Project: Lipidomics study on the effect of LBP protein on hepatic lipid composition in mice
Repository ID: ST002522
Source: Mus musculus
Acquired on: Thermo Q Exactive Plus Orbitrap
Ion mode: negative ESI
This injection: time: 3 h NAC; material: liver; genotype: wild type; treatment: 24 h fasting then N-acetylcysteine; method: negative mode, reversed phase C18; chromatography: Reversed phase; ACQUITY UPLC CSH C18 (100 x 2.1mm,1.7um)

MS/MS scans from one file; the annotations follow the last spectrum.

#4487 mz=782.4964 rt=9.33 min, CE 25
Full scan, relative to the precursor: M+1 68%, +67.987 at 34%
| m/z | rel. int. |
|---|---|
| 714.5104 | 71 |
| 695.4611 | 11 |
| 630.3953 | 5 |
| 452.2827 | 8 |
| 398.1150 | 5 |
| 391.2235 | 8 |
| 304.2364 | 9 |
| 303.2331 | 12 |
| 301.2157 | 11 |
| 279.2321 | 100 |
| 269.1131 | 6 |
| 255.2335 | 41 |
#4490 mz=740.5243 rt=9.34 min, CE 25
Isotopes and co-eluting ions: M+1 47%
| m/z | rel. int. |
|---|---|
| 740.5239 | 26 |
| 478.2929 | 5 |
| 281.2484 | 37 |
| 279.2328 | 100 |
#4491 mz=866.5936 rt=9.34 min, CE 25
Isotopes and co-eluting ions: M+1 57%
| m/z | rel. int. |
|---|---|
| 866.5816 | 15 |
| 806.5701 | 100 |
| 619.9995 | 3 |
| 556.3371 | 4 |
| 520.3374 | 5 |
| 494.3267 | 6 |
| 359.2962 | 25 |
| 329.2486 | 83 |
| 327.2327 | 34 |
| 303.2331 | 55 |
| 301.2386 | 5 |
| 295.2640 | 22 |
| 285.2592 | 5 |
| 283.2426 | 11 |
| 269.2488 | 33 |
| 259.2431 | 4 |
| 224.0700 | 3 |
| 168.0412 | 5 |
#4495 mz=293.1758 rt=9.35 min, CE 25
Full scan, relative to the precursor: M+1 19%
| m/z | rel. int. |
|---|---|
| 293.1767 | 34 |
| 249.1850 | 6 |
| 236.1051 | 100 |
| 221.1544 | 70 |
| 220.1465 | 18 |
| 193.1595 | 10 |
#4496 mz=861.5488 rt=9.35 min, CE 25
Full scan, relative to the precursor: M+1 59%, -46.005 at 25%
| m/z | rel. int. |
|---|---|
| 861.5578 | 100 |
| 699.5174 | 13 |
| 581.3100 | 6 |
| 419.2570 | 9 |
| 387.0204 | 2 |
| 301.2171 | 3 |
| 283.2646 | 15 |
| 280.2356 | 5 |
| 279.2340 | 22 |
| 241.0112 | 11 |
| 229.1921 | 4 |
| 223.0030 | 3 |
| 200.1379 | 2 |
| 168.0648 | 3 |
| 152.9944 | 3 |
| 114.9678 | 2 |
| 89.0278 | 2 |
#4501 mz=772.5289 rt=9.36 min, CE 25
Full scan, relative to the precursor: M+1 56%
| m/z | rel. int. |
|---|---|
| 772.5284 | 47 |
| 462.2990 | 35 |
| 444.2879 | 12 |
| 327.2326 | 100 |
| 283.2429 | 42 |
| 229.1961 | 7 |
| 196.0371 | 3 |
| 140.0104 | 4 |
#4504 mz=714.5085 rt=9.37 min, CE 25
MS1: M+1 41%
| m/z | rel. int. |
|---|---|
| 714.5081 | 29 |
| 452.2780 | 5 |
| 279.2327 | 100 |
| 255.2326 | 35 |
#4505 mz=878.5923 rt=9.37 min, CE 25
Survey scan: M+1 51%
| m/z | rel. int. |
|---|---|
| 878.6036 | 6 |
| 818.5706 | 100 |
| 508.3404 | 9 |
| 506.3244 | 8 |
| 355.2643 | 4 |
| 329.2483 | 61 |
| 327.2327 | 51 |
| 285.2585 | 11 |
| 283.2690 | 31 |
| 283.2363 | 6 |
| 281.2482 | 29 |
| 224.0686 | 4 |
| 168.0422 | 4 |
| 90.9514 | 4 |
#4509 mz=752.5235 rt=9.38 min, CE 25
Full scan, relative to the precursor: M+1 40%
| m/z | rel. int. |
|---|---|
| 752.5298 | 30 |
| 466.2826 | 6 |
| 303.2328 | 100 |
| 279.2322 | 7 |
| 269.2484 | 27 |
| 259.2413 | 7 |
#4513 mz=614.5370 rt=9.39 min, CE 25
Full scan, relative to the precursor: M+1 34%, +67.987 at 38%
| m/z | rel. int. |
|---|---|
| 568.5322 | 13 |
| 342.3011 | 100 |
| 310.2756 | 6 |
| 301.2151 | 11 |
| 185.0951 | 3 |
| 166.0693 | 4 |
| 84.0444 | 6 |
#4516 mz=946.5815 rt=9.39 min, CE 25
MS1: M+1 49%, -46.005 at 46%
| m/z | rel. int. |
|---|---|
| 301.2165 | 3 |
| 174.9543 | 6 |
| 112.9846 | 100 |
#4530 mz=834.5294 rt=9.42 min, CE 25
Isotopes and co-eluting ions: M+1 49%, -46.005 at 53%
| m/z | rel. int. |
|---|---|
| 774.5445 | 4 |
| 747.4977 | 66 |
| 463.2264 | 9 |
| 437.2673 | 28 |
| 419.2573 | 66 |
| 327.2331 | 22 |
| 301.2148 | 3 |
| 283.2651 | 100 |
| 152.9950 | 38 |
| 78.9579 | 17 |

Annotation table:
4487 (782.4964): Fragments are those of a phosphatidylserine. Mass fits PS 18:2_18:2, C42H74NO10P, as [M-H]-.
Peak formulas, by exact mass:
  m/z 398.1150 C21H21NO5P-
  m/z 303.2331 C20H31O2-
  m/z 279.2321 C18H31O2-
  m/z 255.2335 C16H31O2-
4490 (740.5243): [M-H]- of PE 18:1_18:2, C41H76NO8P (rule-based lipid annotation).
Peak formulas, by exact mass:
  m/z 740.5239 C41H75NO8P- precursor
  m/z 478.2929 C23H45NO7P-
  m/z 281.2484 C18H33O2-
  m/z 279.2328 C18H31O2-
4491 (866.5936): [M+HCOO]- of PC 39:5, C47H84NO8P (rule-based lipid annotation). Sum composition; the individual chains are not resolved.
Peak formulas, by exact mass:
  m/z 866.5816 C48H85NO10P- precursor
  m/z 806.5701 C46H81NO8P-
  m/z 359.2962 C24H39O2-
  m/z 329.2486 C22H33O2-
  m/z 327.2327 C22H31O2-
  m/z 303.2331 C20H31O2-
  m/z 301.2386 C17H33O4-
  m/z 295.2640 C19H35O2-
  m/z 285.2592 C21H33-
  m/z 283.2426 C21H31-
  m/z 269.2488 C17H33O2-
  m/z 259.2431 C19H31-
4495 (293.1758): Composition C17H25O4-; not identified further.
Peak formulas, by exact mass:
  m/z 293.1767 C17H25O4- precursor
  m/z 249.1850 C16H25O2-
  m/z 236.1051 C13H16O4-•
  m/z 221.1544 C14H21O2-
  m/z 220.1465 C14H20O2-•
  m/z 193.1595 C13H21O-
4496 (861.5488): PI 18:0_18:2, C45H83O13P, [M-H]-; phosphatidylinositol by its class-specific fragments.
Peak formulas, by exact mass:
  m/z 861.5578 C45H82O13P- precursor
  m/z 699.5174 C36H76O10P-
  m/z 581.3100 C27H50O11P-
  m/z 419.2570 C21H40O6P-
  m/z 301.2171 C20H29O2-
  m/z 283.2646 C18H35O2-
  m/z 241.0112 C6H10O8P-
4501 (772.5289): Composition C45H75NO7P-; not identified further. Class: Glycerophospholipids.
Peak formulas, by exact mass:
  m/z 772.5284 C45H75NO7P- precursor
  m/z 462.2990 C23H45NO6P-
  m/z 444.2879 C23H43NO5P-
  m/z 327.2326 C22H31O2-
  m/z 283.2429 C21H31-
  m/z 229.1961 C17H25-
4504 (714.5085): [M-H]- of PE 16:0_18:2, C39H74NO8P (rule-based lipid annotation). Chain lengths come from the fragments; sn-positions and double-bond positions are open. Co-elutes with 4487, which gives this ion as a fragment: possibly formed in the source.
Peak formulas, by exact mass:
  m/z 714.5081 C39H73NO8P- precursor
  m/z 452.2780 C21H43NO7P-
  m/z 279.2327 C18H31O2-
  m/z 255.2326 C16H31O2-
4505 (878.5923): PC 18:1_22:5, C48H84NO8P, [M+HCOO]-; phosphatidylcholine by its class-specific fragments. Double-bond positions are not determined.
Peak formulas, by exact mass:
  m/z 818.5706 C47H81NO8P-
  m/z 508.3404 C25H51NO7P-
  m/z 506.3244 C25H49NO7P-
  m/z 329.2483 C22H33O2-
  m/z 327.2327 C22H31O2-
  m/z 285.2585 C21H33-
  m/z 281.2482 C18H33O2-
  m/z 168.0422 C4H11NO4P-
4509 (752.5235): Lipid: PE 17:0_20:4 (C42H76NO8P, [M-H]-).
Peak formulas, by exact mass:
  m/z 752.5298 C42H75NO8P- precursor
  m/z 303.2328 C20H31O2-
  m/z 279.2322 C18H31O2-
  m/z 269.2484 C17H33O2-
4513 (614.5370): Composition C36H72NO6-; not identified further. Class: Sphingolipids.
Peak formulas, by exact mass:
  m/z 568.5322 C35H70NO4-
  m/z 342.3011 C20H40NO3-
  m/z 310.2756 C19H36NO2-
  m/z 84.0444 C4H6NO-
4516 (946.5815): Composition C50H86NNaO12P-; not identified further. Another ion of the same compound would help confirm this.
Peak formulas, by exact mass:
  m/z 112.9846 C2H2NaO4-
4530 (834.5294): PS 18:0_22:6, C46H78NO10P, [M-H]-; phosphatidylserine by its class-specific fragments. Double-bond positions are not determined.
Peak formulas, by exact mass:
  m/z 747.4977 C43H72O8P-
  m/z 463.2264 C25H36O6P-
  m/z 437.2673 C21H42O7P-
  m/z 419.2573 C21H40O6P-
  m/z 327.2331 C22H31O2-
  m/z 152.9950 C3H6O5P-
